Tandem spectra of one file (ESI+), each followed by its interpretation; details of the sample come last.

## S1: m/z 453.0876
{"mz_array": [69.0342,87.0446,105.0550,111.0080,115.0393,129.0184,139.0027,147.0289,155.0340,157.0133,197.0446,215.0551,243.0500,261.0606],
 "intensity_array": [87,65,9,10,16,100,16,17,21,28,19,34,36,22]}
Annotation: C16H21O15+; most likely C16H20O15 as [M+H]+. No structure assigned. Eluted at 137 s.
Fragment ions: m/z 69.0342 C4H5O+; m/z 87.0446 C4H7O2+; m/z 105.0550 C4H9O3+; m/z 111.0080 C5H3O3+; m/z 115.0393 C5H7O3+; m/z 129.0184 C5H5O4+; m/z 147.0289 C5H7O5+; m/z 155.0340 C7H7O4+; m/z 157.0133 C6H5O5+; m/z 197.0446 C9H9O5+; m/z 215.0551 C9H11O6+; m/z 243.0500 C10H11O7+; m/z 261.0606 C10H13O8+

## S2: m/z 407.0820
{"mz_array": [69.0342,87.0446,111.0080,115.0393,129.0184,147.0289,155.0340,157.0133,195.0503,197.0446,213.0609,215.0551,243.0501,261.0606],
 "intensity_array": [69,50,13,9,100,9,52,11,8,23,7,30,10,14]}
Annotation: C15H19O13+; most likely C15H18O13 as [M+H]+. No structure assigned. Eluted at 140 s.
Fragment ions: m/z 69.0342 C4H5O+; m/z 87.0446 C4H7O2+; m/z 111.0080 C5H3O3+; m/z 115.0393 C5H7O3+; m/z 129.0184 C5H5O4+; m/z 147.0289 C5H7O5+; m/z 155.0340 C7H7O4+; m/z 157.0133 C6H5O5+; m/z 195.0503 C6H11O7+; m/z 197.0446 C9H9O5+; m/z 213.0609 C6H13O8+; m/z 215.0551 C9H11O6+; m/z 243.0501 C10H11O7+; m/z 261.0606 C10H13O8+

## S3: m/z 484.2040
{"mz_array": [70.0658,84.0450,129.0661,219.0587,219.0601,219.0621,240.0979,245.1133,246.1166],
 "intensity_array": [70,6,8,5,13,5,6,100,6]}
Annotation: C20H30N5O9+; most likely C20H29N5O9 as [M+H]+. No structure assigned. Eluted at 150 s.
Structure candidates for C20H29N5O9 [M+H]+, most likely first: 19% NC(=O)CCC(NC(=O)C1CCC(=O)N1)C(=O)N1CCCC1C(=O)NC(CCC(=O)O)C(=O)O (in silico); 81% none of these
Fragment ions: m/z 70.0658 C4H8N+; m/z 84.0450 C4H6NO+; m/z 129.0661 C5H9N2O2+; m/z 219.0601 C5H9N5O5+•; m/z 219.0621 C7H11N2O6+; m/z 240.0979 C10H14N3O4+; m/z 245.1133 C10H17N2O5+

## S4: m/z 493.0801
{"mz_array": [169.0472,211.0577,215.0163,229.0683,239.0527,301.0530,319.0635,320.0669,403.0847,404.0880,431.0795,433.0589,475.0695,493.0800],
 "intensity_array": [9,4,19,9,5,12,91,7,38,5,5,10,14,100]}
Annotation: C16H22NaO16+; most likely C16H22O16 as [M+Na]+. No structure assigned. Eluted at 151 s.
Structure candidates for C16H22O16 [M+Na]+, most likely first: 18% O=C(O)CC(O)(CC(=O)OCC(O)C(O)COC(=O)CC(O)(CC(=O)O)C(=O)O)C(=O)O (in silico); 3% O=C(O)CC(O)(CC(=O)OCC(O)C(CO)OC(=O)CC(O)(CC(=O)O)C(=O)O)C(=O)O (in silico); 79% none of these
Fragment ions: m/z 169.0472 C6H10NaO4+; m/z 211.0577 C8H12NaO5+; m/z 215.0163 C6H8NaO7+; m/z 229.0683 C8H14NaO6+; m/z 239.0527 C9H12NaO6+; m/z 301.0530 C10H14NaO9+; m/z 319.0635 C10H16NaO10+; m/z 403.0847 C14H20NaO12+ (loss of C2H2O4); m/z 431.0795 C15H20NaO13+ (loss of CH2O3); m/z 433.0589 C14H18NaO14+ (loss of C2H4O2); m/z 475.0695 C16H20NaO15+ (loss of H2O); m/z 493.0800 precursor

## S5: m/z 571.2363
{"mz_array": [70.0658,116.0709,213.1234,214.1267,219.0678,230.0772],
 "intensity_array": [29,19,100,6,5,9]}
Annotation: Composition C23H35N6O11+; not identified further. Eluted at 155 s.
Fragment ions: m/z 70.0658 C4H8N+; m/z 116.0709 C5H10NO2+; m/z 213.1234 C10H17N2O3+; m/z 219.0678 C13H7N4+; m/z 230.0772 C8H12N3O5+

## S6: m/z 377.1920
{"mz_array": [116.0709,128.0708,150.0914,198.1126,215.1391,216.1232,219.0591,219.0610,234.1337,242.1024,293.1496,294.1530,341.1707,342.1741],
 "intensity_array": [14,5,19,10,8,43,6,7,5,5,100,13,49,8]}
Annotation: C16H29N2O8+; most likely C16H28N2O8 as [M+H]+. No structure assigned. Eluted at 161 s.
Structure candidates for C16H28N2O8 [M+H]+, most likely first: 14% CC(C)C(NCC(=O)C(O)C(O)C(O)CO)C(=O)N1CCCC1C(=O)O (in silico); 86% none of these
Fragment ions: m/z 116.0709 C5H10NO2+; m/z 128.0708 C6H10NO2+; m/z 150.0914 C9H12NO+; m/z 198.1126 C10H16NO3+; m/z 215.1391 C10H19N2O3+; m/z 216.1232 C10H18NO4+; m/z 219.0610 C7H11N2O6+; m/z 234.1337 C10H20NO5+; m/z 242.1024 C11H16NO5+; m/z 293.1496 C15H21N2O4+ (loss of CH8O4); m/z 341.1707 C16H25N2O6+ (loss of 2 H2O)

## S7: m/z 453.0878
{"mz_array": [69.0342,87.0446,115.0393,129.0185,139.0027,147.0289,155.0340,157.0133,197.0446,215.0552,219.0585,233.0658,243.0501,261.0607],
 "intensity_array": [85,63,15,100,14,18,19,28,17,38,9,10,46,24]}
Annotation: Tentative composition C16H21O15+. Eluted at 164 s.
Fragment ions: m/z 69.0342 C4H5O+; m/z 87.0446 C4H7O2+; m/z 115.0393 C5H7O3+; m/z 129.0185 C5H5O4+; m/z 147.0289 C5H7O5+; m/z 155.0340 C7H7O4+; m/z 157.0133 C6H5O5+; m/z 197.0446 C9H9O5+; m/z 215.0552 C9H11O6+; m/z 233.0658 C9H13O7+; m/z 243.0501 C10H11O7+; m/z 261.0607 C10H13O8+

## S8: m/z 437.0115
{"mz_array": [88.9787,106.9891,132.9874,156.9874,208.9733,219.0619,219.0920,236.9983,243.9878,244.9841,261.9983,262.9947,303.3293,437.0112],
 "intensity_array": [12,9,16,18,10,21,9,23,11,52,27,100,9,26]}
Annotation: Unassigned. Eluted at 184 s.

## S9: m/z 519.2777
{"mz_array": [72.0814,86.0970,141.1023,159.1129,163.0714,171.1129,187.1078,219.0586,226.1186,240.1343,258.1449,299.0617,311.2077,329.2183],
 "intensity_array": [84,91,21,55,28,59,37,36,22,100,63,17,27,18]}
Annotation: C21H39N6O9+; most likely C21H38N6O9 as [M+H]+. No structure assigned. Likely class: Polypeptides. Eluted at 246 s.
Fragment ions: m/z 72.0814 C4H10N+; m/z 86.0970 C5H12N+; m/z 141.1023 C7H13N2O+; m/z 159.1129 C7H15N2O2+; m/z 163.0714 C5H11N2O4+; m/z 171.1129 C8H15N2O2+; m/z 187.1078 C8H15N2O3+; m/z 226.1186 C10H16N3O3+; m/z 240.1343 C11H18N3O3+; m/z 258.1449 C11H20N3O4+; m/z 329.2183 C15H29N4O4+

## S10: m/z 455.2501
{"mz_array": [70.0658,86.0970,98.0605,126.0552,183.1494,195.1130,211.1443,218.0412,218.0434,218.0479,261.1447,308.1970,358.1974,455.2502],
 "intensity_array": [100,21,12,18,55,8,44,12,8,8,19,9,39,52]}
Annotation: C21H35N4O7+; most likely C21H34N4O7 as [M+H]+. No structure assigned. Eluted at 302 s.
Structure candidates for C21H34N4O7 [M+H]+, most likely first: 7% CC(C)CC(NC(=O)C1CCCN1C(=O)C1CCCN1)C(=O)NC(CCC(=O)O)C(=O)O (in silico); 3% CCC(C)C(NC(=O)C1CCCN1C(=O)C1CCCN1)C(=O)NC(CCC(=O)O)C(=O)O (in silico); 90% none of these
Fragment ions: m/z 70.0658 C4H8N+; m/z 86.0970 C5H12N+; m/z 98.0605 C5H8NO+; m/z 126.0552 C6H8NO2+; m/z 183.1494 C10H19N2O+; m/z 195.1130 C10H15N2O2+; m/z 211.1443 C11H19N2O2+; m/z 218.0412 C6H8N3O6+; m/z 261.1447 C11H21N2O5+; m/z 308.1970 C16H26N3O3+; m/z 358.1974 C16H28N3O6+ (loss of C5H7NO); m/z 455.2502 precursor

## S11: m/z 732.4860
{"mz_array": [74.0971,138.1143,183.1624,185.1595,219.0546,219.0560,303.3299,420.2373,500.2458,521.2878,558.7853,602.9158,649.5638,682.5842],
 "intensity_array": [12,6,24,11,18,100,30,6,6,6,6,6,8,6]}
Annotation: No confident match or formula. Eluted at 371 s.

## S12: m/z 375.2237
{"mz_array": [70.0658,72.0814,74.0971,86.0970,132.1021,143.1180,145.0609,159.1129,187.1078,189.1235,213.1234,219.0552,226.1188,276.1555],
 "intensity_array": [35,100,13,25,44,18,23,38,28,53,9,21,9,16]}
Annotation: C16H31N4O6+; most likely C16H30N4O6 as [M+H]+. No structure assigned. Eluted at 397 s.
Fragment ions: m/z 70.0658 C4H8N+; m/z 72.0814 C4H10N+; m/z 74.0971 C4H12N+; m/z 86.0970 C5H12N+; m/z 132.1021 C6H14NO2+; m/z 143.1180 C7H15N2O+; m/z 145.0609 C5H9N2O3+; m/z 159.1129 C7H15N2O2+; m/z 187.1078 C8H15N2O3+; m/z 189.1235 C8H17N2O3+; m/z 213.1234 C10H17N2O3+; m/z 226.1188 C10H16N3O3+; m/z 276.1555 C11H22N3O5+ (loss of C5H9NO)

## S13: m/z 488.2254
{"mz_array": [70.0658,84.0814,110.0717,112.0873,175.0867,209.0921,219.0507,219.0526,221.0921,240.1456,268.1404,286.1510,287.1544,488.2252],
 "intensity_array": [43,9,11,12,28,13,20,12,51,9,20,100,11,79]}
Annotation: C22H30N7O6+; most likely C22H29N7O6 as [M+H]+. No structure assigned. Eluted at 404 s.
Structure candidates for C22H29N7O6 [M+H]+, most likely first: 21% N=C(N)NCCCC(NC(=O)C1CCC(=O)N1)C(=O)NC(Cc1c[nH]c2ccc(O)cc12)C(=O)O (in silico); 79% none of these
Fragment ions: m/z 70.0658 C4H8N+; m/z 84.0814 C5H10N+; m/z 110.0717 C5H8N3+; m/z 112.0873 C5H10N3+; m/z 175.0867 C10H11N2O+; m/z 209.0921 C10H13N2O3+; m/z 219.0507 C7H5N7O2+•; m/z 219.0526 C9H7N4O3+; m/z 221.0921 C11H13N2O3+; m/z 268.1404 C11H18N5O3+; m/z 286.1510 C11H20N5O4+; m/z 488.2252 precursor

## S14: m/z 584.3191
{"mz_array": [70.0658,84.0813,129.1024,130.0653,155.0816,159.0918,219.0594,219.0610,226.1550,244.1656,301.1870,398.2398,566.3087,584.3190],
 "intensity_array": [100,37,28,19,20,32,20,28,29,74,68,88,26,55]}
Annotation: C29H42N7O6+; most likely C29H41N7O6 as [M+H]+. No structure assigned. Eluted at 442 s.
Structure candidates for C29H41N7O6 [M+H]+, most likely first: 16% NCCCCC(NC(=O)C1CCCN1C(=O)CNC(=O)C1CCCN1C(=O)C(N)Cc1c[nH]c2ccccc12)C(=O)O (in silico); 84% none of these
Fragment ions: m/z 70.0658 C4H8N+; m/z 84.0813 C5H10N+; m/z 129.1024 C6H13N2O+; m/z 130.0653 C9H8N+; m/z 155.0816 C7H11N2O2+; m/z 159.0918 C10H11N2+; m/z 219.0594 C5H9N5O5+•; m/z 219.0610 C7H11N2O6+; m/z 226.1550 C11H20N3O2+; m/z 244.1656 C11H22N3O3+; m/z 301.1870 C13H25N4O4+; m/z 398.2398 C18H32N5O5+; m/z 566.3087 C29H40N7O5+ (loss of H2O); m/z 584.3190 precursor

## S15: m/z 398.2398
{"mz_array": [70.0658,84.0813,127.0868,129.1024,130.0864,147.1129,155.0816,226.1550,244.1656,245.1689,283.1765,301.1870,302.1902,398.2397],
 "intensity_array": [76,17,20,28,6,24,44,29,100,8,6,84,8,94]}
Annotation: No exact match. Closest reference: prolylprolyllysine, NCCCCC(NC(=O)C1CCCN1C(=O)C1CCCN1)C(=O)O ([M+H]+ 341.2183), shifted by +57.0215 (+C2H3NO). That gives C18H31N5O5 ([M+H]+). The scaffold is a hypothesis. Possibly an in-source product of S14. Eluted at 443 s.
Fragment ions: m/z 70.0658 C4H8N+; m/z 84.0813 C5H10N+; m/z 127.0868 C6H11N2O+; m/z 129.1024 C6H13N2O+; m/z 130.0864 C6H12NO2+; m/z 147.1129 C6H15N2O2+; m/z 155.0816 C7H11N2O2+; m/z 226.1550 C11H20N3O2+; m/z 244.1656 C11H22N3O3+; m/z 283.1765 C13H23N4O3+; m/z 301.1870 C13H25N4O4+ (loss of C5H7NO); m/z 398.2397 precursor

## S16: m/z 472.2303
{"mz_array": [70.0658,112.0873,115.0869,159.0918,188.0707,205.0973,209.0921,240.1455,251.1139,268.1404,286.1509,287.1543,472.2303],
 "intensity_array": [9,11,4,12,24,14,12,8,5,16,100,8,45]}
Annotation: C22H30N7O5+; most likely C22H29N7O5 as [M+H]+. No structure assigned. Eluted at 540 s.
Fragment ions: m/z 70.0658 C4H8N+; m/z 112.0873 C5H10N3+; m/z 115.0869 C5H11N2O+; m/z 159.0918 C10H11N2+; m/z 188.0707 C11H10NO2+; m/z 205.0973 C11H13N2O2+; m/z 209.0921 C10H13N2O3+; m/z 240.1455 C10H18N5O2+; m/z 251.1139 C11H15N4O3+; m/z 268.1404 C11H18N5O3+; m/z 286.1509 C11H20N5O4+; m/z 472.2303 precursor

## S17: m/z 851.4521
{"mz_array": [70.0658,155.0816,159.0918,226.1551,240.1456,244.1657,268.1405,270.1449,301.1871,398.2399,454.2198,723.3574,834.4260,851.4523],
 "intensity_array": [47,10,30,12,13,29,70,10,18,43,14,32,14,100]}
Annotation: C40H59N12O9+; most likely C40H58N12O9 as [M+H]+. No structure assigned. Eluted at 541 s.
Structure candidates for C40H58N12O9 [M+H]+, most likely first: 16% N=C(N)NCCCC(NC(=O)C1CCC(=O)N1)C(=O)NC(Cc1c[nH]c2ccccc12)C(=O)N1CCCC1C(=O)NCC(=O)N1CCCC1C(=O)NC(CCCCN)C(=O)O (in silico); 84% none of these
Fragment ions: m/z 70.0658 C4H8N+; m/z 155.0816 C7H11N2O2+; m/z 159.0918 C10H11N2+; m/z 226.1551 C11H20N3O2+; m/z 244.1657 C11H22N3O3+; m/z 301.1871 C13H25N4O4+; m/z 723.3574 C34H47N10O8+; m/z 834.4260 C40H56N11O9+ (loss of NH3); m/z 851.4523 precursor

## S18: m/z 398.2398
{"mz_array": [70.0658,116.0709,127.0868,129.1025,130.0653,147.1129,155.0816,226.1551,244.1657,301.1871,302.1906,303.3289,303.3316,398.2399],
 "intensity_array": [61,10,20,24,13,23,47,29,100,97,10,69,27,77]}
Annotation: C18H32N5O5+; most likely C18H31N5O5 as [M+H]+. No structure assigned. Likely class: Polypeptides. Eluted at 557 s.
Structure candidates for C18H31N5O5 [M+H]+, most likely first: 17% NCCCCC(NC(=O)C1CCCN1C(=O)CNC(=O)C1CCCN1)C(=O)O (in silico); 83% none of these
Fragment ions: m/z 70.0658 C4H8N+; m/z 116.0709 C5H10NO2+; m/z 127.0868 C6H11N2O+; m/z 129.1025 C6H13N2O+; m/z 130.0653 C9H8N+; m/z 147.1129 C6H15N2O2+; m/z 155.0816 C7H11N2O2+; m/z 226.1551 C11H20N3O2+; m/z 244.1657 C11H22N3O3+; m/z 301.1871 C13H25N4O4+ (loss of C5H7NO); m/z 398.2399 precursor

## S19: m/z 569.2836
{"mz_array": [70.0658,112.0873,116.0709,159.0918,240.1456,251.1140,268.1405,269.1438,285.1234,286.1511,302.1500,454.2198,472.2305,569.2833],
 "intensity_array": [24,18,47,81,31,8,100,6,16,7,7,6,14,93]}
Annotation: C27H37N8O6+; most likely C27H36N8O6 as [M+H]+. No structure assigned. Likely class: Polypeptides. Eluted at 676 s.
Structure candidates for C27H36N8O6 [M+H]+, most likely first: 21% N=C(N)NCCCC(NC(=O)C1CCC(=O)N1)C(=O)NC(Cc1c[nH]c2ccccc12)C(=O)N1CCCC1C(=O)O (in silico); 79% none of these
Fragment ions: m/z 70.0658 C4H8N+; m/z 112.0873 C5H10N3+; m/z 116.0709 C5H10NO2+; m/z 159.0918 C10H11N2+; m/z 251.1140 C11H15N4O3+; m/z 268.1405 C11H18N5O3+; m/z 285.1234 C16H17N2O3+; m/z 286.1511 C11H20N5O4+; m/z 302.1500 C16H20N3O3+; m/z 454.2198 C22H28N7O4+; m/z 472.2305 C22H30N7O5+ (loss of C5H7NO); m/z 569.2833 precursor

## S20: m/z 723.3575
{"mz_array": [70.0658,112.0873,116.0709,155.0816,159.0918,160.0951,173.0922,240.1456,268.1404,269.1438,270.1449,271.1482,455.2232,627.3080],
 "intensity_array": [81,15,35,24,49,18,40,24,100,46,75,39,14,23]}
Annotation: C34H47N10O8+; most likely C34H46N10O8 as [M+H]+. No structure assigned. Eluted at 678 s.
Structure candidates for C34H46N10O8 [M+H]+, most likely first: 20% N=C(N)NCCCC(NC(=O)C1CCC(=O)N1)C(=O)NC(Cc1c[nH]c2ccccc12)C(=O)N1CCCC1C(=O)NCC(=O)N1CCCC1C(=O)O (in silico); 80% none of these
Fragment ions: m/z 70.0658 C4H8N+; m/z 112.0873 C5H10N3+; m/z 116.0709 C5H10NO2+; m/z 155.0816 C7H11N2O2+; m/z 159.0918 C10H11N2+; m/z 173.0922 C7H13N2O3+; m/z 270.1449 C12H20N3O4+

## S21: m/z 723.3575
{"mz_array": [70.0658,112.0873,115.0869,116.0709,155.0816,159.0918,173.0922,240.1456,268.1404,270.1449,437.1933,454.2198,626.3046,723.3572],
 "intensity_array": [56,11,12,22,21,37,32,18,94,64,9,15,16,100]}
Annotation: C34H47N10O8+; most likely C34H46N10O8 as [M+H]+. No structure assigned. Eluted at 706 s.
Structure candidates for C34H46N10O8 [M+H]+, most likely first: 20% N=C(N)NCCCC(NC(=O)C1CCC(=O)N1)C(=O)NC(Cc1c[nH]c2ccccc12)C(=O)N1CCCC1C(=O)NCC(=O)N1CCCC1C(=O)O (in silico); 80% none of these
Fragment ions: m/z 70.0658 C4H8N+; m/z 112.0873 C5H10N3+; m/z 115.0869 C5H11N2O+; m/z 116.0709 C5H10NO2+; m/z 155.0816 C7H11N2O2+; m/z 159.0918 C10H11N2+; m/z 173.0922 C7H13N2O3+; m/z 270.1449 C12H20N3O4+; m/z 626.3046 C29H40N9O7+ (loss of C5H7NO); m/z 723.3572 precursor

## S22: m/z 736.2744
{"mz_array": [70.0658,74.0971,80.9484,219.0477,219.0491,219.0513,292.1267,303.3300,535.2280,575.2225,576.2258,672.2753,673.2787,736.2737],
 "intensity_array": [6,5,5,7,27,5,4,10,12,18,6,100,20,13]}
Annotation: Unassigned. Eluted at 732 s.

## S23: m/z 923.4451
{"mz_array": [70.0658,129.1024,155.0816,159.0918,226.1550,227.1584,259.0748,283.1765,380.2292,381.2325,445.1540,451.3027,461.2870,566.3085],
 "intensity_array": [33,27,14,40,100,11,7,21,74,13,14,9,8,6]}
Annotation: C44H63N10O10S+; most likely C44H62N10O10S as [M+H]+. No structure assigned. Eluted at 762 s.
Fragment ions: m/z 70.0658 C4H8N+; m/z 129.1024 C6H13N2O+; m/z 155.0816 C7H11N2O2+; m/z 159.0918 C10H11N2+; m/z 226.1550 C11H20N3O2+

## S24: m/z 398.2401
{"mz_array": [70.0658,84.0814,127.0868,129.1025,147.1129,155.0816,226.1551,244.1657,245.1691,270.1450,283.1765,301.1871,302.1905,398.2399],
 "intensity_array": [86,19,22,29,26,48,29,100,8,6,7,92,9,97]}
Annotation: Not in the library, but it fragments like prolylprolyllysine (NCCCCC(NC(=O)C1CCCN1C(=O)C1CCCN1)C(=O)O) offset by +57.0215 = +C2H3NO. Likely C18H31N5O5, observed as [M+H]+. The link is tentative. Eluted at 771 s.
Fragment ions: m/z 70.0658 C4H8N+; m/z 84.0814 C5H10N+; m/z 127.0868 C6H11N2O+; m/z 129.1025 C6H13N2O+; m/z 147.1129 C6H15N2O2+; m/z 155.0816 C7H11N2O2+; m/z 226.1551 C11H20N3O2+; m/z 244.1657 C11H22N3O3+; m/z 270.1450 C12H20N3O4+; m/z 283.1765 C13H23N4O3+; m/z 301.1871 C13H25N4O4+ (loss of C5H7NO); m/z 398.2399 precursor

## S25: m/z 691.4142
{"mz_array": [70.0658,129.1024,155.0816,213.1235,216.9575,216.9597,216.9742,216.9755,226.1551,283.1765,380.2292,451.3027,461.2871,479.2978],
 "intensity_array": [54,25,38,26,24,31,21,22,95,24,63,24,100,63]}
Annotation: C33H55N8O8+; most likely C33H54N8O8 as [M+H]+. No structure assigned. Eluted at 775 s.
Structure candidates for C33H54N8O8 [M+H]+, most likely first: 21% CC(C)C(NC(=O)C(CCCCN)NC(=O)C1CCCN1C(=O)CNC(=O)C1CCCN1)C(=O)N1CCCC1C(=O)N1CCCC1C(=O)O (in silico); 79% none of these
Fragment ions: m/z 70.0658 C4H8N+; m/z 129.1024 C6H13N2O+; m/z 155.0816 C7H11N2O2+; m/z 213.1235 C10H17N2O3+; m/z 226.1551 C11H20N3O2+; m/z 479.2978 C23H39N6O5+

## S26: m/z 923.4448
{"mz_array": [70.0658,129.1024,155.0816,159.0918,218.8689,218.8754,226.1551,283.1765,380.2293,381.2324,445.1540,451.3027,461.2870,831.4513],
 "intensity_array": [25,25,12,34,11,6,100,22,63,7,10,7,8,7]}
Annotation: C44H63N10O10S+; most likely C44H62N10O10S as [M+H]+. No structure assigned. Likely class: Carboxylic acids and derivatives. Eluted at 813 s.
Fragment ions: m/z 70.0658 C4H8N+; m/z 129.1024 C6H13N2O+; m/z 155.0816 C7H11N2O2+; m/z 159.0918 C10H11N2+; m/z 226.1551 C11H20N3O2+; m/z 831.4513 C42H59N10O8+ (loss of C2H4O2S)

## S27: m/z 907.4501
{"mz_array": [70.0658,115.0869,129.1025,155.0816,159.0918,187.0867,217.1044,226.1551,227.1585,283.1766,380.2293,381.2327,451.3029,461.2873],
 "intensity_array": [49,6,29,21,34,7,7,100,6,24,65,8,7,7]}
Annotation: C44H63N10O9S+; most likely C44H62N10O9S as [M+H]+. No structure assigned. Eluted at 879 s.
Fragment ions: m/z 70.0658 C4H8N+; m/z 115.0869 C5H11N2O+; m/z 129.1025 C6H13N2O+; m/z 155.0816 C7H11N2O2+; m/z 159.0918 C10H11N2+; m/z 187.0867 C11H11N2O+; m/z 226.1551 C11H20N3O2+

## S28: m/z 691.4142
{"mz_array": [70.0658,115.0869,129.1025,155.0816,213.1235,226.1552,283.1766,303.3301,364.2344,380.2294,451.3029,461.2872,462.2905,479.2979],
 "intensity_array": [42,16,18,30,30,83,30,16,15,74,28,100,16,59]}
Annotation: C33H55N8O8+; most likely C33H54N8O8 as [M+H]+. No structure assigned. Likely class: Polypeptides. Eluted at 893 s.
Structure candidates for C33H54N8O8 [M+H]+, most likely first: 21% CC(C)C(NC(=O)C(CCCCN)NC(=O)C1CCCN1C(=O)CNC(=O)C1CCCN1)C(=O)N1CCCC1C(=O)N1CCCC1C(=O)O (in silico); 79% none of these
Fragment ions: m/z 70.0658 C4H8N+; m/z 115.0869 C5H11N2O+; m/z 129.1025 C6H13N2O+; m/z 155.0816 C7H11N2O2+; m/z 213.1235 C10H17N2O3+; m/z 226.1552 C11H20N3O2+; m/z 479.2979 C23H39N6O5+

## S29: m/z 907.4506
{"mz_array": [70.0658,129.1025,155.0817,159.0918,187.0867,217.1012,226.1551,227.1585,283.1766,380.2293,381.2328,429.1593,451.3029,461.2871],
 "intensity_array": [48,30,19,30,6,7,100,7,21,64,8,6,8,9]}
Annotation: C44H63N10O9S+; most likely C44H62N10O9S as [M+H]+. No structure assigned. Eluted at 912 s.
Fragment ions: m/z 70.0658 C4H8N+; m/z 129.1025 C6H13N2O+; m/z 155.0817 C7H11N2O2+; m/z 159.0918 C10H11N2+; m/z 187.0867 C11H11N2O+; m/z 226.1551 C11H20N3O2+

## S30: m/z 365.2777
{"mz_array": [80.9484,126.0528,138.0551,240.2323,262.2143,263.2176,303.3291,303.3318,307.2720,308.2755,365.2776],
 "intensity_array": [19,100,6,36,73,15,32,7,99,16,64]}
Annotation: Lauramidopropyl betaine, CCCCCCCCCCCC(=O)NCCC[N+](C)(C)CC(=O)[O-] or a close isomer (C19H38N2O3, [M+Na]+). Eluted at 1650 s.
Structure candidates for C19H38N2O3 [M+Na]+, most likely first: 91% Lauramidopropyl betaine, CCCCCCCCCCCC(=O)NCCC[N+](C)(C)CC(=O)[O-]; 9% none of these
Fragment ions: m/z 126.0528 C4H9NNaO2+; m/z 138.0551 C7H8NO2+; m/z 240.2323 C15H30NO+; m/z 262.2143 C15H29NNaO+; m/z 307.2720 C17H36N2NaO+ (loss of C2H2O2); m/z 365.2776 precursor

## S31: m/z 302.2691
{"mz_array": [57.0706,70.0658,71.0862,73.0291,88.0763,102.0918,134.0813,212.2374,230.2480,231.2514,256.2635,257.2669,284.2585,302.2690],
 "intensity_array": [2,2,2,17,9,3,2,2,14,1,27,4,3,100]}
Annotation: C17H36NO3+; most likely C17H35NO3 as [M+H]+. No structure assigned. Eluted at 1763 s.
Fragment ions: m/z 57.0706 C4H9+; m/z 70.0658 C4H8N+; m/z 71.0862 C5H11+; m/z 73.0291 C3H5O2+; m/z 88.0763 C4H10NO+; m/z 102.0918 C5H12NO+; m/z 134.0813 C5H12NO3+; m/z 212.2374 C14H30N+ (loss of C3H6O3); m/z 230.2480 C14H32NO+ (loss of C3H4O2); m/z 256.2635 C16H34NO+ (loss of CH2O2); m/z 284.2585 C17H34NO2+ (loss of H2O); m/z 302.2690 precursor

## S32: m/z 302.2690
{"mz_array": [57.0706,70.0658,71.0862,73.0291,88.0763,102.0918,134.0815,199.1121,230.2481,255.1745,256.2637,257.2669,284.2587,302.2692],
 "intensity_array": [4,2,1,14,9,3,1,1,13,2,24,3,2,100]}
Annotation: C17H36NO3+; most likely C17H35NO3 as [M+H]+. No structure assigned. Eluted at 1793 s.
Fragment ions: m/z 57.0706 C4H9+; m/z 70.0658 C4H8N+; m/z 71.0862 C5H11+; m/z 73.0291 C3H5O2+; m/z 88.0763 C4H10NO+; m/z 102.0918 C5H12NO+; m/z 134.0815 C5H12NO3+; m/z 230.2481 C14H32NO+ (loss of C3H4O2); m/z 256.2637 C16H34NO+ (loss of CH2O2); m/z 284.2587 C17H34NO2+ (loss of H2O); m/z 302.2692 precursor

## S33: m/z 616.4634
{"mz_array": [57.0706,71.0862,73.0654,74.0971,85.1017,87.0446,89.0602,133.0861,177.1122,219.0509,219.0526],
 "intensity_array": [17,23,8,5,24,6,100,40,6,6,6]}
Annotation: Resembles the [M+NH4]+ spectrum of Polidocanol (CCCCCCCCCCCCOCCOCCOCCOCCOCCOCCOCCOCCOCCO, m/z 600.4681); the precursor differs by +O. Formula C30H62O11, [M+NH4]+. Likely change: an extra oxygen (hydroxylated or oxidized form). The scaffold is a hypothesis. Eluted at 1876 s.
Fragment ions: m/z 57.0706 C4H9+; m/z 71.0862 C5H11+; m/z 73.0654 C4H9O+; m/z 85.1017 C6H13+; m/z 87.0446 C4H7O2+; m/z 89.0602 C4H9O2+; m/z 133.0861 C6H13O3+; m/z 177.1122 C8H17O4+

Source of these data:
Organism: Vipera
Mass spectrometer: Q Exactive HF
Preparation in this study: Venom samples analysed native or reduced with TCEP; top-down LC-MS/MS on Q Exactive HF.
Treatment: native (not reduced)
Material: venom
Dataset: Top-down venomics of 12 turkish viper species
